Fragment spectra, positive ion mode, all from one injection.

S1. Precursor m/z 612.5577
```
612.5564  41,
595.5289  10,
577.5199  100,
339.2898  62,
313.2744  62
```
diacylglycerol; DG 16:0_18:1; C37H70O5; [M+NH4]+. Double-bond positions are not determined. It comes off at 7.9 min.
Peak assignments: 612.5564 = C37H74NO5+ precursor | 595.5289 = C37H71O5+ | 577.5199 = C37H69O4+ | 339.2898 = C21H39O3+ | 313.2744 = C19H37O3+

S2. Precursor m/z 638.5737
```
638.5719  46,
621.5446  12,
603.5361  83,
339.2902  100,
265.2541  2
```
Level 3: DG 18:1_18:1 | C39H72O5 | [M+NH4]+. Double-bond positions are not determined. It comes off at 8.0 min.
Peak assignments: 638.5719 = C39H76NO5+ precursor | 621.5446 = C39H73O5+ | 603.5361 = C39H71O4+ | 339.2902 = C21H39O3+

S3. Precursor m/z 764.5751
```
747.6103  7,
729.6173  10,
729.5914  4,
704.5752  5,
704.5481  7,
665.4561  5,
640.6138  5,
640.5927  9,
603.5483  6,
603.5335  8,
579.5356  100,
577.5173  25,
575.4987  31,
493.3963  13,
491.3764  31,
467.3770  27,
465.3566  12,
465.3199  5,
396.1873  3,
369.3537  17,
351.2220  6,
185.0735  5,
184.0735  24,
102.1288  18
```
No annotation. It comes off at 8.0 min.

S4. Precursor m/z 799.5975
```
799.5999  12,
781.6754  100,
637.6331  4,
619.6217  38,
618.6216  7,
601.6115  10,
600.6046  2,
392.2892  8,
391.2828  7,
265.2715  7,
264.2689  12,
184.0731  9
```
No confident match or formula. It comes off at 8.0 min.

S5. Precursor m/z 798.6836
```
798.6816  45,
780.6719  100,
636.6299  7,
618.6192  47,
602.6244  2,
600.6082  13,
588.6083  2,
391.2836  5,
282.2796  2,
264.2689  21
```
C47H92NO8+; most likely C47H91NO8 as [M+H]+. No structure assigned. Class: Sphingolipids. It comes off at 8.1 min.
Peak assignments: 798.6816 = C47H92NO8+ precursor | 780.6719 = C47H90NO7+ | 636.6299 = C41H82NO3+ | 618.6192 = C41H80NO2+ | 600.6082 = C41H78NO+ | 391.2836 = C24H39O4+ | 264.2689 = C18H34N+

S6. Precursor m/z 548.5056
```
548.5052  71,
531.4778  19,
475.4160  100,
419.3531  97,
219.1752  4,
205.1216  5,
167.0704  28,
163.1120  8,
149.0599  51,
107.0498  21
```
Ion formula C35H66NO3+; adduct and structure open. Class: Fatty Acyls. It comes off at 8.1 min.
Peak assignments: 548.5052 = C35H66NO3+ precursor | 531.4778 = C35H63O3+ | 475.4160 = C31H55O3+ | 419.3531 = C27H47O3+ | 205.1216 = C13H17O2+ | 167.0704 = C9H11O3+ | 163.1120 = C11H15O+ | 149.0599 = C9H9O2+ | 107.0498 = C7H7O+

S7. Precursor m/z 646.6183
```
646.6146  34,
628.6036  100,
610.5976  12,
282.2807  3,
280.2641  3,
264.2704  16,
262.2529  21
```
C42H80NO3+; most likely C42H79NO3 as [M+H]+. No structure assigned. Class: Sphingolipids. It comes off at 8.1 min.
Peak assignments: 646.6146 = C42H80NO3+ precursor | 628.6036 = C42H78NO2+ | 264.2704 = C18H34N+ | 262.2529 = C18H32N+

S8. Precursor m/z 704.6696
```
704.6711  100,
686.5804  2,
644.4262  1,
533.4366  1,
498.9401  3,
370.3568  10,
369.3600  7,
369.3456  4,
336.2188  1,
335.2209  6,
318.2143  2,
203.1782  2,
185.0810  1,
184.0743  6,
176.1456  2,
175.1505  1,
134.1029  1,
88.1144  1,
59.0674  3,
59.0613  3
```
No annotation. It comes off at 8.1 min.

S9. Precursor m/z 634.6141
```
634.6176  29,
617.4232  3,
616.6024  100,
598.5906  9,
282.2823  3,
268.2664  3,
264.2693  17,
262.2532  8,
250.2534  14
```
C41H80NO3+; most likely C41H79NO3 as [M+H]+. No structure assigned. It comes off at 8.2 min.
Peak assignments: 634.6176 = C41H80NO3+ precursor | 616.6024 = C41H78NO2+ | 598.5906 = C41H76NO+ | 264.2693 = C18H34N+ | 262.2532 = C18H32N+ | 250.2534 = C17H32N+

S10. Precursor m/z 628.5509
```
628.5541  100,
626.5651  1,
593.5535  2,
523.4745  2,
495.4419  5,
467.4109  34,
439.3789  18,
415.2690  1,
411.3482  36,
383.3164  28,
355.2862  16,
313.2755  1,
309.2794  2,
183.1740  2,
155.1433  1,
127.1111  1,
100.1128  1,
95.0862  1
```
Lipid: TG 34:0 (C37H70O6, [M+NH4]+). Only the total of carbons and double bonds is known. It comes off at 8.3 min.
Peak assignments: 628.5541 = C37H74NO6+ precursor | 523.4745 = C33H63O4+ | 495.4419 = C31H59O4+ | 467.4109 = C29H55O4+ | 439.3789 = C27H51O4+ | 411.3482 = C25H47O4+ | 383.3164 = C23H43O4+ | 355.2862 = C21H39O4+ | 309.2794 = C20H37O2+ | 183.1740 = C12H23O+

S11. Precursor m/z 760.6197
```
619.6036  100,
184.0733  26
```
Ion formula C43H87NO7P+; adduct and structure open. Class: Glycerophospholipids. It comes off at 8.3 min.
Peak assignments: 619.6036 = C41H79O3+ | 184.0733 = C5H15NO4P+

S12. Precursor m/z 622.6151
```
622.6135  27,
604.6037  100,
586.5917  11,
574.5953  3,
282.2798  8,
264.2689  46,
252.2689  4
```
ceramide; Cer 18:1;O2/22:0; C40H79NO3; [M+H]+. It comes off at 8.4 min.
Peak assignments: 622.6135 = C40H80NO3+ precursor | 604.6037 = C40H78NO2+ | 586.5917 = C40H76NO+ | 282.2798 = C18H36NO+ | 264.2689 = C18H34N+ | 252.2689 = C17H34N+

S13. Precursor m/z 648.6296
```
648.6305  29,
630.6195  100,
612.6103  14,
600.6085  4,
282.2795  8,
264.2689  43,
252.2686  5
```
Head-group and chain ions give ceramide: Cer 18:1;O2/24:1, C42H81NO3, [M+H]+. Double-bond positions are not determined. It comes off at 8.4 min.
Peak assignments: 648.6305 = C42H82NO3+ precursor | 630.6195 = C42H80NO2+ | 612.6103 = C42H78NO+ | 282.2795 = C18H36NO+ | 264.2689 = C18H34N+ | 252.2686 = C17H34N+

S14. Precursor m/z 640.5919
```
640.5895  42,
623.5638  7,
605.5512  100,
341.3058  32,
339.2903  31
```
diacylglycerol; DG 18:0_18:1; C39H74O5; [M+NH4]+. Chain lengths come from the fragments; sn-positions and double-bond positions are open. It comes off at 8.5 min.
Peak assignments: 640.5895 = C39H78NO5+ precursor | 623.5638 = C39H75O5+ | 605.5512 = C39H73O4+ | 341.3058 = C21H41O3+ | 339.2903 = C21H39O3+

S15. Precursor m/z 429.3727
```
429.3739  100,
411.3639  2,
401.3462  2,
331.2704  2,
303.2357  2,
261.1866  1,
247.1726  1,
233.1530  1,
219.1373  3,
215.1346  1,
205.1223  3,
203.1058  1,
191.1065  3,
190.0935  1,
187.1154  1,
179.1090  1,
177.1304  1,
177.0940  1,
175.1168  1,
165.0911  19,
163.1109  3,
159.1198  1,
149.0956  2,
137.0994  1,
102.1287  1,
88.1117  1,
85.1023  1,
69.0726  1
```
Ion formula C29H49O2+; adduct and structure open. It comes off at 8.5 min.
Peak assignments: 429.3739 = C29H49O2+ precursor | 411.3639 = C29H47O+ | 261.1866 = C17H25O2+ | 233.1530 = C15H21O2+ | 219.1373 = C14H19O2+ | 205.1223 = C13H17O2+ | 203.1058 = C13H15O2+ | 191.1065 = C12H15O2+ | 165.0911 = C10H13O2+ | 163.1109 = C11H15O+ | 149.0956 = C10H13O+

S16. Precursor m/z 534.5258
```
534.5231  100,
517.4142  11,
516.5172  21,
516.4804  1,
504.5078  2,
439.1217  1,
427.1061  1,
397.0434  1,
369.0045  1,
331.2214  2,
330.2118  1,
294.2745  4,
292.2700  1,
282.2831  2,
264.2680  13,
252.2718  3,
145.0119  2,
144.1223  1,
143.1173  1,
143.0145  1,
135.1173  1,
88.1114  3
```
ceramide; Cer 18:1;O2/17:0; C35H69NO3; [M+H-H2O]+. It comes off at 8.5 min.
Peak assignments: 534.5231 = C35H68NO2+ precursor | 516.5172 = C35H66NO+ | 264.2680 = C18H34N+ | 88.1114 = C5H14N+

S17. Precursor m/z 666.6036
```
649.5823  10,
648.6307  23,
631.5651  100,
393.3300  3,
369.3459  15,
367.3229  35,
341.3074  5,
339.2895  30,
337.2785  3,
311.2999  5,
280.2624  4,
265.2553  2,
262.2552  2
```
Level 3: DG 18:1_20:1 | C41H76O5 | [M+NH4]+. Chain lengths come from the fragments; sn-positions and double-bond positions are open. It comes off at 8.5 min.
Peak assignments: 631.5651 = C41H75O4+ | 367.3229 = C23H43O3+ | 341.3074 = C21H41O3+ | 339.2895 = C21H39O3+ | 280.2624 = C18H34NO+

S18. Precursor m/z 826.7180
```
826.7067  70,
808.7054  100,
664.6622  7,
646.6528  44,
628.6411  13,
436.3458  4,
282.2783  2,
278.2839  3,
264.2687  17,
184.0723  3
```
C49H96NO8+; most likely C49H95NO8 as [M+H]+. No structure assigned. Class: Sphingolipids. It comes off at 8.5 min.
Peak assignments: 826.7067 = C49H96NO8+ precursor | 808.7054 = C49H94NO7+ | 664.6622 = C43H86NO3+ | 646.6528 = C43H84NO2+ | 628.6411 = C43H82NO+ | 264.2687 = C18H34N+

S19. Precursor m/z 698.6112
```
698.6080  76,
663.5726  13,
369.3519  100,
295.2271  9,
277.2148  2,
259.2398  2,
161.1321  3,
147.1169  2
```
C45H80NO4+; most likely C45H76O4 as [M+NH4]+. No structure assigned. Class: Steroids and steroid derivatives. It comes off at 8.5 min.
Peak assignments: 698.6080 = C45H80NO4+ precursor | 663.5726 = C45H75O3+ | 369.3519 = C27H45+ | 295.2271 = C18H31O3+

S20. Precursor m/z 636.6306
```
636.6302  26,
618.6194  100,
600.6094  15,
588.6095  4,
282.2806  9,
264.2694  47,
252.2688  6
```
Lipid: Cer 18:1;O2/23:0 (C41H81NO3, [M+H]+). Double-bond positions are not determined. It comes off at 8.7 min.
Peak assignments: 636.6302 = C41H82NO3+ precursor | 618.6194 = C41H80NO2+ | 600.6094 = C41H78NO+ | 282.2806 = C18H36NO+ | 264.2694 = C18H34N+ | 252.2688 = C17H34N+

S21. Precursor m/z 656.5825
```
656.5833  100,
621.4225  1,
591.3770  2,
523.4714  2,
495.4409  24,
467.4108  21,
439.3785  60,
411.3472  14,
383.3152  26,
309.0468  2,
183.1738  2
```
Level 3: TG 36:0 | C39H74O6 | [M+NH4]+. Only the total of carbons and double bonds is known. It comes off at 8.7 min.
Peak assignments: 656.5833 = C39H78NO6+ precursor | 495.4409 = C31H59O4+ | 467.4108 = C29H55O4+ | 439.3785 = C27H51O4+ | 411.3472 = C25H47O4+ | 383.3152 = C23H43O4+

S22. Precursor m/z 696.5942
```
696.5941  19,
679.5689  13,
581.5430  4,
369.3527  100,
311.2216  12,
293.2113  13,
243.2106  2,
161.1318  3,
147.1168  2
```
C45H78NO4+; most likely C45H74O4 as [M+NH4]+. No structure assigned. Class: Steroids and steroid derivatives. It comes off at 8.8 min.
Peak assignments: 696.5941 = C45H78NO4+ precursor | 679.5689 = C45H75O4+ | 369.3527 = C27H45+ | 311.2216 = C18H31O4+ | 293.2113 = C18H29O3+

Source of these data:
Sample origin: Rattus norvegicus
Sample: method: RP LC-QTOF; material: plasma
Title: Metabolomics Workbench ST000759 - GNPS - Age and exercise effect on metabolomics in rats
